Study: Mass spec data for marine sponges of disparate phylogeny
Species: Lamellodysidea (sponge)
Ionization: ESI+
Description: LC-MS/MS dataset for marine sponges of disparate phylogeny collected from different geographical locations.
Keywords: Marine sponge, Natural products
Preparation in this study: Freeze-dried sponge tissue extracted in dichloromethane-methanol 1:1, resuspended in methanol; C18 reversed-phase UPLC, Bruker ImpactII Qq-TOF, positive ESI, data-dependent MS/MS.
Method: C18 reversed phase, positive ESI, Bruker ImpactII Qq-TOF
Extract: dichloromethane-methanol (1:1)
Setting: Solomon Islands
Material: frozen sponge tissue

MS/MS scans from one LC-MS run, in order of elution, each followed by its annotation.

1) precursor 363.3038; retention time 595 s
69.070   10 <C5H9+>;
81.070   8 <C6H9+>;
111.117   14 <C8H15+>;
155.085   4 <C12H11+>;
157.101   22 <C12H13+>;
159.116   7 <C12H15+>;
183.117   8 <C14H15+>;
197.132   6 <C15H17+>;
237.162   7 <C18H21+>;
251.179   17 <C19H23+>;
252.186   14 <C19H24+•>;
253.193   8;
363.304   100 <precursor>
ID: The ion is C27H39+.

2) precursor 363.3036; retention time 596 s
69.070   12 <C5H9+>;
81.070   13 <C6H9+>;
95.086   7 <C7H11+>;
107.086   7 <C8H11+>;
109.101   7 <C8H13+>;
111.116   16 <C8H15+>;
155.085   8 <C12H11+>;
157.101   30 <C12H13+>;
159.117   9 <C12H15+>;
171.115   6;
183.116   8 <C14H15+>;
197.133   5 <C15H17+>;
237.163   12 <C18H21+>;
251.179   19 <C19H23+>;
252.186   17 <C19H24+•>;
253.194   8 <C19H25+>;
363.304   100 <precursor>
ID: The ion is C27H39+. Likely class: Steroids and steroid derivatives.

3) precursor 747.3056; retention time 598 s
97.028   68 <C5H5O2+>;
194.999   5;
237.009   99;
238.013   9;
329.057   35;
339.289   16;
340.294   4;
391.013   14;
409.024   32;
410.027   4;
747.306   100 <precursor>
ID: The ion is best explained as C28H52N4O17P+.

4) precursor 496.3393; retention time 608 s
86.097   14 <C5H12N+>;
104.107   55 <C5H14NO+>;
125.000   14 <C2H6O4P+>;
157.100   5 <C12H13+>;
166.062   6 <C5H13NO3P+>;
184.073   100 <C5H15NO4P+>;
339.289   6 <C21H39O3+>;
377.320   6;
496.340   68 <precursor>
ID: lysophosphatidylcholine; LPC 16:0; C24H50NO7P; [M+H]+. The spectrum gives chain length, not branching or attachment site.

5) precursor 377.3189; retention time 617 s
81.070   18 <C6H9+>;
95.086   8 <C7H11+>;
107.085   4 <C8H11+>;
109.101   7 <C8H13+>;
123.117   5 <C9H15+>;
131.085   4 <C10H11+>;
142.077   4 <C11H10+•>;
143.085   5 <C11H11+>;
145.101   4 <C11H13+>;
155.085   8 <C12H11+>;
157.101   37 <C12H13+>;
158.104   4;
159.116   8 <C12H15+>;
169.101   4 <C13H13+>;
171.116   4 <C13H15+>;
183.116   8 <C14H15+>;
197.132   8 <C15H17+>;
211.147   7 <C16H19+>;
225.163   6 <C17H21+>;
253.195   4 <C19H25+>;
293.226   7 <C22H29+ loss of C6H12>;
377.320   100 <precursor>
ID: The ion is C28H41+.

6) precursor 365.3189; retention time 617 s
81.070   11 <C6H9+>;
95.086   7 <C7H11+>;
105.070   5 <C8H9+>;
109.101   5 <C8H13+>;
131.086   4 <C10H11+>;
142.077   6 <C11H10+•>;
143.084   5;
155.085   8 <C12H11+>;
157.101   53 <C12H13+>;
158.104   7;
159.116   11 <C12H15+>;
171.116   6 <C13H15+>;
183.117   12 <C14H15+>;
195.116   4 <C15H15+>;
197.132   9 <C15H17+>;
209.132   4 <C16H17+>;
211.148   8 <C16H19+>;
237.163   4 <C18H21+>;
251.179   4 <C19H23+>;
252.187   4;
363.304   29;
365.320   100 <precursor>
ID: The ion is C27H41+.

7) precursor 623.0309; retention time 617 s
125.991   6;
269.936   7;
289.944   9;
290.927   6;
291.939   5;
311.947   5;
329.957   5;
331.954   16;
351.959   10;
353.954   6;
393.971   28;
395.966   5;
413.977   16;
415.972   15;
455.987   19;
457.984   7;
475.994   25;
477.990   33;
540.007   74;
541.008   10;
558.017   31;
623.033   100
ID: Unknown.

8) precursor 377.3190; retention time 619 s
81.070   18 <C6H9+>;
95.086   8 <C7H11+>;
105.070   4 <C8H9+>;
107.085   4 <C8H11+>;
109.101   7 <C8H13+>;
123.117   5 <C9H15+>;
142.077   5 <C11H10+•>;
143.085   4 <C11H11+>;
145.101   5 <C11H13+>;
155.085   8 <C12H11+>;
157.101   40 <C12H13+>;
158.104   4;
159.116   8 <C12H15+>;
171.116   4 <C13H15+>;
183.116   9 <C14H15+>;
197.132   8 <C15H17+>;
199.147   4 <C15H19+>;
211.148   8 <C16H19+>;
225.163   6 <C17H21+>;
253.194   4 <C19H25+>;
293.226   8 <C22H29+ loss of C6H12>;
377.319   100 <precursor>
ID: The ion is C28H41+.

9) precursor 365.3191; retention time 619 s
81.070   11 <C6H9+>;
95.085   4 <C7H11+>;
105.070   4 <C8H9+>;
129.070   3 <C10H9+>;
142.077   4 <C11H10+•>;
143.085   5 <C11H11+>;
145.101   4 <C11H13+>;
155.085   6 <C12H11+>;
157.101   39 <C12H13+>;
158.104   5;
159.116   9 <C12H15+>;
169.100   4 <C13H13+>;
171.116   4 <C13H15+>;
183.116   10 <C14H15+>;
195.116   3 <C15H15+>;
197.132   7 <C15H17+>;
209.132   3 <C16H17+>;
211.147   6 <C16H19+>;
225.163   4 <C17H21+>;
251.178   3 <C19H23+>;
363.304   13;
365.319   100 <precursor>
ID: The ion is C27H41+.

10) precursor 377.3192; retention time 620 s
81.070   18 <C6H9+>;
95.086   8 <C7H11+>;
105.070   5 <C8H9+>;
107.086   5 <C8H11+>;
109.101   8 <C8H13+>;
123.116   6 <C9H15+>;
142.077   5 <C11H10+•>;
143.084   6 <C11H11+>;
145.101   5 <C11H13+>;
155.085   8 <C12H11+>;
157.100   42 <C12H13+>;
158.104   5;
159.116   8 <C12H15+>;
169.101   5 <C13H13+>;
171.116   5 <C13H15+>;
183.116   9 <C14H15+>;
185.132   5 <C14H17+>;
197.132   10 <C15H17+>;
211.147   8 <C16H19+>;
225.163   7 <C17H21+>;
293.226   8 <C22H29+ loss of C6H12>;
377.319   100 <precursor>
ID: The ion is C28H41+.

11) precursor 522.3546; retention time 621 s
86.097   12 <C5H12N+>;
99.044   7 <C5H7O2+>;
104.107   50 <C5H14NO+>;
105.111   3;
124.999   12 <C2H6O4P+>;
166.062   4 <C5H13NO3P+>;
184.073   100 <C5H15NO4P+>;
185.076   5;
298.191   2;
353.303   3;
426.234   3;
504.345   4;
522.354   99 <precursor>
ID: LPC 18:1, C26H52NO7P, [M+H]+; lysophosphatidylcholine by its class-specific fragments. The chain is known only by its carbons and double bonds.

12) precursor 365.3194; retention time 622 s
81.070   15 <C6H9+>;
83.086   3 <C6H11+>;
95.086   6 <C7H11+>;
105.070   4 <C8H9+>;
107.086   3 <C8H11+>;
131.085   4 <C10H11+>;
142.077   5 <C11H10+•>;
143.085   5 <C11H11+>;
145.100   4 <C11H13+>;
155.085   6 <C12H11+>;
157.101   41 <C12H13+>;
158.104   6;
159.116   9 <C12H15+>;
169.100   4 <C13H13+>;
171.116   4 <C13H15+>;
183.116   10 <C14H15+>;
185.131   3;
197.132   8 <C15H17+>;
211.147   7 <C16H19+>;
225.163   5 <C17H21+>;
363.304   5;
365.319   100 <precursor>
ID: The ion is C27H41+.

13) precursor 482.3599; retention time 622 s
86.097   13 <C5H12N+>;
98.984   2 <H4O4P+>;
104.107   72 <C5H14NO+>;
105.110   4;
124.999   17 <C2H6O4P+>;
166.062   5 <C5H13NO3P+>;
184.073   34 <C5H15NO4P+>;
185.076   2;
339.289   3;
363.304   3;
364.307   2;
480.309   1;
482.360   100 <precursor>
ID: LPC O-16:0, C24H52NO6P, [M+H]+ (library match). (ether lysophosphatidylcholine)

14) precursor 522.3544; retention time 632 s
71.073   1;
86.097   16 <C5H12N+>;
98.984   1;
99.044   2;
104.107   50 <C5H14NO+>;
105.111   3;
124.999   15 <C2H6O4P+>;
163.015   1;
166.062   4;
184.073   100 <C5H15NO4P+>;
185.076   6;
258.109   1;
339.289   2;
365.319   2;
426.234   1;
504.346   2;
522.355   77 <precursor>
ID: [M+H]+ of LPC 18:1, C26H52NO7P (rule-based lipid annotation).

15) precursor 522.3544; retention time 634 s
86.097   17 <C5H12N+>;
95.086   2;
99.044   2;
104.107   51 <C5H14NO+>;
105.110   2;
124.999   13 <C2H6O4P+>;
157.101   2;
166.062   4;
184.073   100 <C5H15NO4P+>;
185.076   4;
339.288   2;
365.320   2;
504.347   2;
522.355   74 <precursor>
ID: [M+H]+ of LPC 18:1, C26H52NO7P (rule-based lipid annotation). The chain is known only by its carbons and double bonds.

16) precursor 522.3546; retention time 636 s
86.097   14 <C5H12N+>;
99.044   4;
104.107   48 <C5H14NO+>;
124.999   13 <C2H6O4P+>;
166.062   4;
184.073   100 <C5H15NO4P+>;
185.075   5;
365.320   5;
522.355   67 <precursor>
ID: Fragments are those of a lysophosphatidylcholine. Mass fits LPC 18:1, C26H52NO7P, as [M+H]+.

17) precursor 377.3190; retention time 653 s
69.070   7 <C5H9+>;
81.070   7 <C6H9+>;
83.086   5 <C6H11+>;
95.086   4 <C7H11+>;
107.085   3 <C8H11+>;
109.102   4 <C8H13+>;
125.132   8 <C9H17+>;
155.085   5 <C12H11+>;
157.101   20 <C12H13+>;
159.116   5 <C12H15+>;
171.117   3 <C13H15+>;
183.116   7 <C14H15+>;
197.132   4 <C15H17+>;
199.147   3 <C15H19+>;
211.147   4 <C16H19+>;
225.163   3 <C17H21+>;
237.163   4 <C18H21+>;
251.179   10 <C19H23+>;
252.186   6 <C19H24+•>;
253.194   9 <C19H25+>;
293.226   7 <C22H29+ loss of C6H12>;
377.320   100 <precursor>
ID: The ion is C28H41+. Likely class: Steroids and steroid derivatives.

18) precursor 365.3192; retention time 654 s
81.070   14 <C6H9+>;
95.086   5 <C7H11+>;
105.070   3 <C8H9+>;
107.085   3 <C8H11+>;
129.069   3 <C10H9+>;
131.085   3 <C10H11+>;
142.077   4 <C11H10+•>;
143.085   4 <C11H11+>;
145.100   4 <C11H13+>;
155.085   5 <C12H11+>;
157.101   32 <C12H13+>;
158.104   4;
159.116   9 <C12H15+>;
169.101   3 <C13H13+>;
171.116   4 <C13H15+>;
183.116   7 <C14H15+>;
185.132   3 <C14H17+>;
197.132   8 <C15H17+>;
199.147   3 <C15H19+>;
211.148   7 <C16H19+>;
225.163   4 <C17H21+>;
365.319   100 <precursor>
ID: The ion is C27H41+. Likely class: Steroids and steroid derivatives.

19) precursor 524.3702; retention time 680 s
86.097   11 <C5H12N+>;
104.107   7 <C5H14NO+>;
125.000   6 <C2H6O4P+>;
184.073   100 <C5H15NO4P+>;
185.076   7;
228.159   6 <C12H22NO3+>;
353.304   4 <C22H41O3+>;
524.371   30 <precursor>
ID: LPC 18:0, C26H54NO7P, [M+H]+; lysophosphatidylcholine by its class-specific fragments.

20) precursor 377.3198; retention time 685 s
69.071   7 <C5H9+>;
81.070   10 <C6H9+>;
83.086   7 <C6H11+>;
95.086   4 <C7H11+>;
107.085   4 <C8H11+>;
109.102   4 <C8H13+>;
125.132   10 <C9H17+>;
143.085   4 <C11H11+>;
155.085   5 <C12H11+>;
157.101   18 <C12H13+>;
158.104   4;
183.117   7 <C14H15+>;
197.132   4 <C15H17+>;
199.147   4 <C15H19+>;
211.148   4 <C16H19+>;
225.164   4 <C17H21+>;
237.164   4 <C18H21+>;
251.179   11 <C19H23+>;
252.186   8 <C19H24+•>;
253.194   9 <C19H25+>;
293.226   7 <C22H29+ loss of C6H12>;
377.320   100 <precursor>
ID: The ion is C28H41+. Likely class: Steroids and steroid derivatives.

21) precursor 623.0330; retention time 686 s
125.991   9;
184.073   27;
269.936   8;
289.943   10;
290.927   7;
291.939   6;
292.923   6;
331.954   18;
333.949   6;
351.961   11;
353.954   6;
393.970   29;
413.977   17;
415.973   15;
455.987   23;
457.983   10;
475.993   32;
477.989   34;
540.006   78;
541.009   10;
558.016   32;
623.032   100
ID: Unknown.

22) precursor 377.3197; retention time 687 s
69.070   8 <C5H9+>;
81.071   8 <C6H9+>;
83.086   5 <C6H11+>;
95.086   4 <C7H11+>;
109.101   5 <C8H13+>;
125.132   9 <C9H17+>;
143.085   4 <C11H11+>;
155.085   6 <C12H11+>;
157.101   14 <C12H13+>;
159.116   5 <C12H15+>;
171.117   3 <C13H15+>;
183.116   6 <C14H15+>;
197.132   5 <C15H17+>;
199.148   4 <C15H19+>;
211.147   3 <C16H19+>;
225.164   4 <C17H21+>;
237.163   5 <C18H21+>;
251.179   10 <C19H23+>;
252.186   7 <C19H24+•>;
253.194   8 <C19H25+>;
293.226   9 <C22H29+ loss of C6H12>;
377.320   100 <precursor>
ID: The ion is C28H41+. Likely class: Steroids and steroid derivatives.

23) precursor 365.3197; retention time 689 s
81.070   10 <C6H9+>;
95.086   4 <C7H11+>;
105.070   2 <C8H9+>;
109.102   3 <C8H13+>;
131.085   2 <C10H11+>;
142.077   2;
143.085   4 <C11H11+>;
145.100   4 <C11H13+>;
155.085   4 <C12H11+>;
157.101   27 <C12H13+>;
158.104   4;
159.116   6 <C12H15+>;
169.100   3 <C13H13+>;
171.116   3 <C13H15+>;
183.116   8 <C14H15+>;
185.132   2 <C14H17+>;
197.132   5 <C15H17+>;
211.147   7 <C16H19+>;
213.163   2 <C16H21+>;
225.163   4 <C17H21+>;
253.194   3 <C19H25+>;
365.319   100 <precursor>
ID: The ion is C27H41+. Likely class: Steroids and steroid derivatives.

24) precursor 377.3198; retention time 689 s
69.071   8 <C5H9+>;
81.070   6 <C6H9+>;
83.087   5;
95.086   4 <C7H11+>;
107.086   5 <C8H11+>;
109.101   5 <C8H13+>;
125.133   8 <C9H17+>;
155.085   4 <C12H11+>;
157.101   24 <C12H13+>;
159.116   7 <C12H15+>;
183.117   6 <C14H15+>;
197.132   4 <C15H17+>;
237.164   4 <C18H21+>;
251.179   8 <C19H23+>;
252.185   8;
253.194   8 <C19H25+>;
293.225   5 <C22H29+ loss of C6H12>;
377.320   100 <precursor>
ID: The ion is C28H41+. Likely class: Steroids and steroid derivatives.

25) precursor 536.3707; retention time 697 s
86.097   15 <C5H12N+>;
104.107   49 <C5H14NO+>;
105.111   3;
125.000   11 <C2H6O4P+>;
166.063   3;
184.073   100 <C5H15NO4P+>;
185.076   6;
536.371   67 <precursor>
ID: Level 3: LPC 19:1 | C27H54NO7P | [M+H]+.
